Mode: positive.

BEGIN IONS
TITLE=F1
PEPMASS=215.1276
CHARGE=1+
215.1275 100 C11H19O4+ precursor
111.0444 87 C6H7O2+
101.0601 73 C5H9O2+
129.0547 65 C6H9O3+
147.0651 31 C6H11O4+
83.0497 23 C5H7O+
95.0860 8 C7H11+
157.1012 6
112.0476 5
102.0634 5
130.0579 4
179.1066 4 C11H15O2+
197.1168 3
81.0704 3
END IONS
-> Composition C11H19O4+; not identified further. Retention time: 222 s.

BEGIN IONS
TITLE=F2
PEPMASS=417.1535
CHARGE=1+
167.0702 100 C9H11O3+
181.0494 48 C9H9O4+
171.1130 33
227.1275 28 C12H19O4+
245.1381 26
83.0861 25 C6H11+
231.1224 24 C11H19O5+
125.0962 24
213.1119 22 C11H17O4+
189.1120 22 C9H17O4+
191.0701 22 C11H11O3+
173.0596 20 C11H9O2+
175.0966 19 C8H15O4+
401.2165 19
END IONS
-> Composition C22H25O8+; not identified further. Likely class: Furanoid lignans. Retention time: 225 s.

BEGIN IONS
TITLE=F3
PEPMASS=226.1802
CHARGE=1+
226.1800 100 C13H24NO2+ precursor
180.1746 65 C12H22N+
163.1480 35 C12H19+
81.0705 28 C6H9+
83.0861 25 C6H11+
95.0860 24 C7H11+
107.0858 22 C8H11+
97.1016 20 C7H13+
121.1013 20
109.1015 17 C8H13+
125.0962 13
93.0703 12 C7H9+
181.1779 12
198.1851 11
END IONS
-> Level 3: related to the [M+H-H2O]+ ion of Brassylic acid, O=C(O)CCCCCCCCCCCC(=O)O, with +HN -O (-0.9840 Da). That gives C13H24NO2+. The formula is firmer than the structure. Retention time: 225 s.

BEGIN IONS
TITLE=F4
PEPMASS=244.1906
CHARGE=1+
226.1800 100 C13H24NO2+
180.1746 28 C12H22N+
227.1833 18
163.1480 14 C12H19+
97.1016 11 C7H13+
81.0705 9 C6H9+
83.0861 9 C6H11+
125.0962 9
107.0858 8 C8H11+
95.0860 8 C7H11+
189.1120 6
181.1586 6 C12H21O+
198.1852 6 C12H24NO+
121.1014 5
END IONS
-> C13H26NO3+; most likely C13H25NO3 as [M+H]+. No structure assigned. Likely class: Fatty Acyls. Retention time: 226 s.
Structure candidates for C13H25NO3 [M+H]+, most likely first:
13-amino-13-oxotridecanoic acid, NC(=O)CCCCCCCCCCCC(=O)O (in silico), p=0.21
something else, p=0.79

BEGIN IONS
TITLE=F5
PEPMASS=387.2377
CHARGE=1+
125.0963 100
97.1016 86 C7H13+
189.1120 65 C9H17O4+
387.2377 52 C20H35O7+ precursor
107.0859 31 C8H11+
83.0861 28 C6H11+
79.0548 23 C6H7+
81.0705 14 C6H9+
227.1276 13 C12H19O4+
143.1067 13 C8H15O2+
171.1016 12 C9H15O3+
153.0910 10 C9H13O2+
126.0995 9
199.1327 8 C11H19O3+
END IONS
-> Composition C20H35O7+; not identified further. Retention time: 228 s.

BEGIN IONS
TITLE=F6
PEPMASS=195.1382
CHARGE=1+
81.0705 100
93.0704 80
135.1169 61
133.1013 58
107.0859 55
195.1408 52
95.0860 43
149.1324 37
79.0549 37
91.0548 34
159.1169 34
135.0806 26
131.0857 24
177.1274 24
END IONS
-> Unknown. Retention time: 231 s.

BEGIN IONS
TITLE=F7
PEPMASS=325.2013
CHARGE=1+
99.0445 100 C5H7O2+
83.0498 68 C5H7O+
107.0859 66 C8H11+
95.0860 61 C7H11+
93.0704 55 C7H9+
125.0963 54
137.0597 54 C8H9O2+
123.0807 53
81.0705 53 C6H9+
109.1015 52 C8H13+
109.0651 50 C7H9O+
135.0805 43
97.0653 41 C6H9O+
151.1118 41 C10H15O+
END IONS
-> Composition C18H29O5+; not identified further. Retention time: 233 s.

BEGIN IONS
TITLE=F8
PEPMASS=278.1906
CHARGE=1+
278.1902 100 C20H24N+ precursor
233.1324 39 C18H17+
91.0547 30 C7H7+
105.0703 27 C8H9+
117.0701 24 C9H9+
191.0856 13 C15H11+
234.1356 9
155.0855 7 C12H11+
84.0813 7 C5H10N+
218.1090 6 C17H14+•
205.1013 5 C16H13+
93.0704 4
95.0859 4
107.0858 4
END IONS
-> C20H23N, [M+H]+: Amitriptyline or an isomer (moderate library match). CN(C)CCC=C1c2ccccc2CCc2ccccc21. Compound class: Dibenzocycloheptenes. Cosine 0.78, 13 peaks. Retention time: 234 s.

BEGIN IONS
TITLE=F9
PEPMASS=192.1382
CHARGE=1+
119.0494 100 C8H7O+
192.1382 86 C12H18NO+ precursor
161.0596 47
133.0649 31 C9H9O+
105.0702 24 C8H9+
133.1012 20 C10H13+
135.1168 14 C10H15+
147.1168 12 C11H15+
93.0704 12 C7H9+
120.0527 9
119.0857 8 C9H11+
107.0859 7 C8H11+
91.0547 7 C7H7+
175.1119 7 C12H15O+
END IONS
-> Composition C12H18NO+; not identified further. Retention time: 235 s.

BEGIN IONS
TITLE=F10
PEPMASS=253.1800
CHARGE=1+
107.0858 100 C8H11+
95.0860 91 C7H11+
109.1015 82 C8H13+
135.0805 82
235.1690 81 C15H23O2+
81.0705 77 C6H9+
93.0703 70 C7H9+
237.1117 62
133.1012 56 C10H13+
137.1326 54 C10H17+
121.1015 51
253.1798 50 C15H25O3+ precursor
83.0861 42 C6H11+
175.1481 39 C13H19+
END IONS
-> C15H25O3+; most likely C15H24O3 as [M+H]+. No structure assigned. Retention time: 237 s.

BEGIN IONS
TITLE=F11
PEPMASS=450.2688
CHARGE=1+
245.1381 100 C12H21O5+
227.1276 79 C12H19O4+
189.1120 64 C9H17O4+
125.0962 54
415.2322 34 C21H35O8+
97.1016 31 C7H13+
246.1415 17
397.2217 15 C21H33O7+
171.1014 15 C9H15O3+
228.1310 12
107.0858 10 C8H11+
416.2356 10
190.1152 8
83.0861 7 C6H11+
END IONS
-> Ion formula probably C21H40NO9+. Retention time: 238 s.

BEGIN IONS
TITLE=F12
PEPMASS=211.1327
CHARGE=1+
107.0859 100 C8H11+
83.0861 90 C6H11+
149.1325 87 C11H17+
93.0703 80 C7H9+
149.0598 75 C9H9O2+
81.0705 70 C6H9+
153.0910 70 C9H13O2+
99.0445 60 C5H7O2+
95.0860 48 C7H11+
105.0339 48 C7H5O+
133.1013 44 C10H13+
121.1013 43
135.1169 41 C10H15+
111.0807 39 C7H11O+
END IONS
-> Composition C12H19O3+; not identified further. Retention time: 239 s.

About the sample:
Listed for the study as a whole: Homo sapiens, environmental samples
Instrument: Orbitrap (Q-Exactive)
Preparation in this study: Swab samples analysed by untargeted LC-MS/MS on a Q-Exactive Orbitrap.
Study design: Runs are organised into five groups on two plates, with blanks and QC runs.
Sample: material: swab
Repository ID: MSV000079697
